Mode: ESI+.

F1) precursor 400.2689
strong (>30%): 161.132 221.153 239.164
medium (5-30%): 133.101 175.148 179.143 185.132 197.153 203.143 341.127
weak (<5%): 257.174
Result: Composition C21H38NO6+; not identified further. Likely class: Fatty Acyls. Retention 6.9 min.
Peaks: m/z 133.101 C10H13+; m/z 161.132 C12H17+; m/z 175.148 C13H19+; m/z 179.143 C12H19O+; m/z 185.132 C14H17+; m/z 197.153 C12H21O2+; m/z 203.143 C14H19O+; m/z 221.153 C14H21O2+; m/z 239.164 C14H23O3+; m/z 257.174 C14H25O4+

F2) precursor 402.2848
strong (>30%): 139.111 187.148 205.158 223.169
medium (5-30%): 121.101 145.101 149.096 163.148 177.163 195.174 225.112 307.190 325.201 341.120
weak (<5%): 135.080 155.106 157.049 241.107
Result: Composition C21H40NO6+; not identified further. Likely class: Fatty Acyls. Retention 6.9 min.
Peaks: m/z 121.101 C9H13+; m/z 135.080 C9H11O+; m/z 139.111 C9H15O+; m/z 145.101 C11H13+; m/z 149.096 C10H13O+; m/z 155.106 C9H15O2+; m/z 157.049 C7H9O4+; m/z 163.148 C12H19+; m/z 177.163 C13H21+; m/z 187.148 C14H19+; m/z 195.174 C13H23O+; m/z 205.158 C14H21O+; m/z 223.169 C14H23O2+; m/z 307.190 C18H27O4+; m/z 325.201 C18H29O5+

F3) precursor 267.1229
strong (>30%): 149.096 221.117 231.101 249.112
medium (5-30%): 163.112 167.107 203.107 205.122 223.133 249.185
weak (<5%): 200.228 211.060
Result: C14H19O5+; most likely C14H18O5 as [M+H]+. No structure assigned. Retention 7.0 min.
Structure candidates for C14H18O5 [M+H]+, most likely first: CC1(C)CC(=O)C2=C(C1)OC1(O)CC2C2COC1O2 (0.05); CC1(C=CC(=O)O)CCCC(C)(C=CC(=O)O)C1=O (0.05); something else (0.90)
Peaks: m/z 149.096 C10H13O+; m/z 163.112 C11H15O+; m/z 167.107 C10H15O2+; m/z 203.107 C13H15O2+; m/z 205.122 C13H17O2+; m/z 211.060 C10H11O5+; m/z 221.117 C13H17O3+; m/z 223.133 C13H19O3+; m/z 231.101 C14H15O3+; m/z 249.112 C14H17O4+

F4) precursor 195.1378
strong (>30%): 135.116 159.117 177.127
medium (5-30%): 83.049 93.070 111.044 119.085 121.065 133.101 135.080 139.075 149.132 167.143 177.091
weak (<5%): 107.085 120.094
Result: Composition C12H19O2+; not identified further. Retention 7.3 min.
Peaks: m/z 83.049 C5H7O+; m/z 93.070 C7H9+; m/z 107.085 C8H11+; m/z 111.044 C6H7O2+; m/z 119.085 C9H11+; m/z 121.065 C8H9O+; m/z 133.101 C10H13+; m/z 135.080 C9H11O+; m/z 135.116 C10H15+; m/z 139.075 C8H11O2+; m/z 149.132 C11H17+; m/z 159.117 C12H15+; m/z 167.143 C11H19O+; m/z 177.127 C12H17O+

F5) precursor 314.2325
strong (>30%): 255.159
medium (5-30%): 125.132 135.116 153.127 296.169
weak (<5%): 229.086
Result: Composition C17H32NO4+; not identified further. Likely class: Fatty Acyls. Retention 7.6 min.
Peaks: m/z 125.132 C9H17+; m/z 135.116 C10H15+; m/z 153.127 C10H17O+; m/z 255.159 C14H23O4+

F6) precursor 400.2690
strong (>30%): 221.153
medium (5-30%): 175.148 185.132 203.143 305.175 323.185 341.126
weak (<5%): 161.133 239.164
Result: Composition C21H38NO6+; not identified further. Retention 7.7 min.
Peaks: m/z 161.133 C12H17+; m/z 175.148 C13H19+; m/z 185.132 C14H17+; m/z 203.143 C14H19O+; m/z 221.153 C14H21O2+; m/z 239.164 C14H23O3+; m/z 305.175 C18H25O4+; m/z 323.185 C18H27O5+

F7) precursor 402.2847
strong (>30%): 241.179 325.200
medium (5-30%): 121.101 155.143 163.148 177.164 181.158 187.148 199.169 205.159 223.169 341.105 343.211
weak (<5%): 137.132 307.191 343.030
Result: Composition C21H40NO6+; not identified further. Likely class: Fatty Acyls. Retention 7.9 min.
Peaks: m/z 121.101 C9H13+; m/z 137.132 C10H17+; m/z 155.143 C10H19O+; m/z 163.148 C12H19+; m/z 177.164 C13H21+; m/z 181.158 C12H21O+; m/z 187.148 C14H19+; m/z 199.169 C12H23O2+; m/z 205.159 C14H21O+; m/z 223.169 C14H23O2+; m/z 241.179 C14H25O3+; m/z 325.200 C18H29O5+; m/z 343.211 C18H31O6+

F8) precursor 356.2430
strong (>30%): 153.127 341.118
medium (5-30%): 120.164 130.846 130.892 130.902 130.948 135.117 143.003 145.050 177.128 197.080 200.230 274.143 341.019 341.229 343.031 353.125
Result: Composition C19H34NO5+; not identified further. Retention 8.0 min.
Peaks: m/z 135.117 C10H15+; m/z 145.050 C6H9O4+; m/z 153.127 C10H17O+; m/z 197.080 C10H13O4+

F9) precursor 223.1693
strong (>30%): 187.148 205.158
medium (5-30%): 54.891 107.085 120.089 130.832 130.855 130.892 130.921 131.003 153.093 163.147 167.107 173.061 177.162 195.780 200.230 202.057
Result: Composition C14H23O2+; not identified further. Retention 8.3 min.
Structure candidates for C14H22O2 [M+H]+, most likely first: C=C1CC2(CC(C)CCC2C(C)C)OC1=O (0.06); 2,6,6-trimethyl-8-oxatricyclo[5.4.1.01,5]dodecan-9-one, CC1CCC2C(C)(C)C3CC12CCC(=O)O3 (0.06); something else (0.88)
Peaks: m/z 107.085 C8H11+; m/z 163.147 C12H19+; m/z 167.107 C10H15O2+; m/z 187.148 C14H19+; m/z 205.158 C14H21O+

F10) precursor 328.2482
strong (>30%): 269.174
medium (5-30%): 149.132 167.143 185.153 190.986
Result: Composition C18H34NO4+; not identified further. Retention 8.4 min.
Peaks: m/z 149.132 C11H17+; m/z 167.143 C11H19O+; m/z 185.153 C11H21O2+; m/z 269.174 C15H25O4+

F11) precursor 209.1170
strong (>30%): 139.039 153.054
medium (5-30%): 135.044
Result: Composition C12H17O3+; not identified further. Retention 8.6 min.
Peaks: m/z 135.044 C8H7O2+; m/z 139.039 C7H7O3+; m/z 153.054 C8H9O3+

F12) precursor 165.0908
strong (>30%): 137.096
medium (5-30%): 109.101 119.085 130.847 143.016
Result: Composition C10H13O2+; not identified further. Retention 8.9 min.
Structure candidates for C10H12O2 [M+H]+, most likely first: Duroquinone, CC1=C(C)C(=O)C(C)=C(C)C1=O (0.07); Thymoquinone, CC1=CC(=O)C(C(C)C)=CC1=O (0.04); something else (0.89)
Peaks: m/z 109.101 C8H13+; m/z 119.085 C9H11+; m/z 137.096 C9H13O+

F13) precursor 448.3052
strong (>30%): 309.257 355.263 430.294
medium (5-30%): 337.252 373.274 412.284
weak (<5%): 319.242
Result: Composition C26H42NO5+; not identified further. Likely class: Steroids and steroid derivatives. Retention 9.1 min.
Peaks: m/z 309.257 C23H33+; m/z 319.242 C24H31+; m/z 337.252 C24H33O+; m/z 355.263 C24H35O2+; m/z 373.274 C24H37O3+; m/z 412.284 C26H38NO3+; m/z 430.294 C26H40NO4+

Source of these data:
Organism or sample type: Homo sapiens
Instrument: LTQ Orbitrap
Material: urine
Treatment: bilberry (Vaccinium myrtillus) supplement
Method: positive ionization, DDA, LTQ Orbitrap
Time: 0 min
Data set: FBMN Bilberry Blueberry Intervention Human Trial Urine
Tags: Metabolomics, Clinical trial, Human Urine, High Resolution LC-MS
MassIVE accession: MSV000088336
